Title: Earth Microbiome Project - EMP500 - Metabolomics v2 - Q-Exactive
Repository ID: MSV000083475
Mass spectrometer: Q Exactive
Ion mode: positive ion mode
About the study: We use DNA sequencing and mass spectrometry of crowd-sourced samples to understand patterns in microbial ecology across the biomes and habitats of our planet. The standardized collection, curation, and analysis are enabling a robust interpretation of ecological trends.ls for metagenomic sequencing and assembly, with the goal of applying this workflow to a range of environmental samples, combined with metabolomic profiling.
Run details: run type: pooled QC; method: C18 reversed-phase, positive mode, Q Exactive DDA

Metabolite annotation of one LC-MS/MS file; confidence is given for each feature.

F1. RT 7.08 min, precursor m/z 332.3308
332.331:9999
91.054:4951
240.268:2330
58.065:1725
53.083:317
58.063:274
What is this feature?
The ion is C23H42N+. Class: Benzene and substituted derivatives.
Assigned peaks: 58.065 = C3H8N+ | 91.054 = C7H7+ | 240.268 = C16H34N+ loss of C7H8 | 332.331 = C23H42N+ precursor

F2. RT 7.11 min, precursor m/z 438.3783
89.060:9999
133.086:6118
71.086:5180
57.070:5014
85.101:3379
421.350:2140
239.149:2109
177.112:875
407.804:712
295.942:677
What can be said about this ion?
C23H52NO6+; most likely C23H48O6 as [M+NH4]+. No structure assigned. Class: Organooxygen compounds.
Ranked candidates for C23H48O6 [M+NH4]+: 2-[2-[2-[2-(2-tridecoxyethoxy)ethoxy]ethoxy]ethoxy]ethanol, CCCCCCCCCCCCCOCCOCCOCCOCCOCCO (0.30) | something else (0.70)
Assigned peaks: 57.070 = C4H9+ | 71.086 = C5H11+ | 85.101 = C6H13+ | 239.149 = C10H23O6+

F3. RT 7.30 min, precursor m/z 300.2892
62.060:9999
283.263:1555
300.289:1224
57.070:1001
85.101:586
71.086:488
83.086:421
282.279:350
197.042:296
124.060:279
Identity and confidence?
Level 2: Palmitoylethanolamide | C18H37NO2 | [M+H]+ | CCCCCCCCCCCCCCCC(=O)NCCO Lipid shorthand: NAE 16:0. Chain, branch and double-bond positions are not determined. Belongs to Carboximidic acids and derivatives.
Assigned peaks: 57.070 = C4H9+ | 62.060 = C2H8NO+ | 71.086 = C5H11+ | 83.086 = C6H11+ | 85.101 = C6H13+ | 282.279 = C18H36NO+ loss of H2O | 283.263 = C18H35O2+ loss of NH3 | 300.289 = C18H38NO2+ precursor

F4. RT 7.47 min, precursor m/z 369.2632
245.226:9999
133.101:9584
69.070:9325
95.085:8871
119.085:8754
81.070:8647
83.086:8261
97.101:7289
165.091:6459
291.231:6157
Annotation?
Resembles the [M+H]+ spectrum of Rangiformic acid (CCCCCCCCCCCCCCC(C(=O)OC)C(CC(=O)O)C(=O)O, m/z 387.2741); the precursor differs by -H2O. Ion formula C21H37O5+. Most simply water lost: an anhydro form, or an in-source dehydration ion of the same compound, position undetermined.
Assigned peaks: 69.070 = C5H9+ | 81.070 = C6H9+ | 83.086 = C6H11+ | 95.085 = C7H11+ | 97.101 = C7H13+ | 119.085 = C9H11+ | 133.101 = C10H13+ | 165.091 = C10H13O2+ | 245.226 = C18H29+ | 291.231 = C19H31O2+ loss of C2H6O3

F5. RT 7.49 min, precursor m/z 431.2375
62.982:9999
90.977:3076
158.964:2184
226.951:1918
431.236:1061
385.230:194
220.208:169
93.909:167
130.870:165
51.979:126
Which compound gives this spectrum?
No confident match or formula.

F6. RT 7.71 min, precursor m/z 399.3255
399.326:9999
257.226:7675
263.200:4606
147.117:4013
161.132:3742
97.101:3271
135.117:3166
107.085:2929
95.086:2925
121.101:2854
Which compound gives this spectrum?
C27H43O2+; most likely C27H46O4 as [M+H-2H2O]+. No structure assigned. Class: Steroids and steroid derivatives.
Ranked candidates: 3beta,7beta-Dihydroxy-5beta-cholestan-26-oic acid, CC(CCCC(C)C1CCC2C3C(O)CC4CC(O)CCC4(C)C3CCC12C)C(=O)O as [M+H-2H2O]+ (0.14) | 3-hydroxy-5-cholestenoic acid, CC(CCCC(C)C1CCC2C3CC=C4CC(O)CCC4(C)C3CCC12C)C(=O)O as [M+H-H2O]+ (0.14) | something else (0.72)
Assigned peaks: 95.086 = C7H11+ | 97.101 = C7H13+ | 107.085 = C8H11+ | 121.101 = C9H13+ | 135.117 = C10H15+ | 147.117 = C11H15+ | 161.132 = C12H17+ | 257.226 = C19H29+ | 263.200 = C17H27O2+ | 399.326 = C27H43O2+ precursor

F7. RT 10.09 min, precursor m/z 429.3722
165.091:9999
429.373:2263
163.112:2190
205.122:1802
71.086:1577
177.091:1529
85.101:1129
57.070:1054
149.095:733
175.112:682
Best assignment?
The ion is C29H49O2+. Class: Prenol lipids.
Assigned peaks: 57.070 = C4H9+ | 71.086 = C5H11+ | 85.101 = C6H13+ | 149.095 = C10H13O+ | 163.112 = C11H15O+ | 165.091 = C10H13O2+ | 175.112 = C12H15O+ | 177.091 = C11H13O2+ | 205.122 = C13H17O2+ | 429.373 = C29H49O2+ precursor

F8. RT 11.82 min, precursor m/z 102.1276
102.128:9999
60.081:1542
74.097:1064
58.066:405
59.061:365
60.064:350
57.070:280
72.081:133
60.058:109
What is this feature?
The ion is C6H16N+. Class: Organonitrogen compounds.
Assigned peaks: 57.070 = C4H9+ loss of C2H7N | 58.066 = C3H8N+ loss of C3H8 | 60.081 = C3H10N+ loss of C3H6 | 72.081 = C4H10N+ loss of C2H6 | 74.097 = C4H12N+ loss of C2H4 | 102.128 = C6H16N+ precursor

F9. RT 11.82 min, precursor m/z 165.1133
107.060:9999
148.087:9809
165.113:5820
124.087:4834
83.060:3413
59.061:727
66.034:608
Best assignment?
The ion is C8H13N4+.
Assigned peaks: 59.061 = C2H7N2+ | 66.034 = C4H4N+ loss of C4H9N3 | 83.060 = C4H7N2+ loss of C4H6N2 | 107.060 = C6H7N2+ loss of C2H6N2 | 124.087 = C6H10N3+ loss of C2H3N | 148.087 = C8H10N3+ loss of NH3 | 165.113 = C8H13N4+ precursor
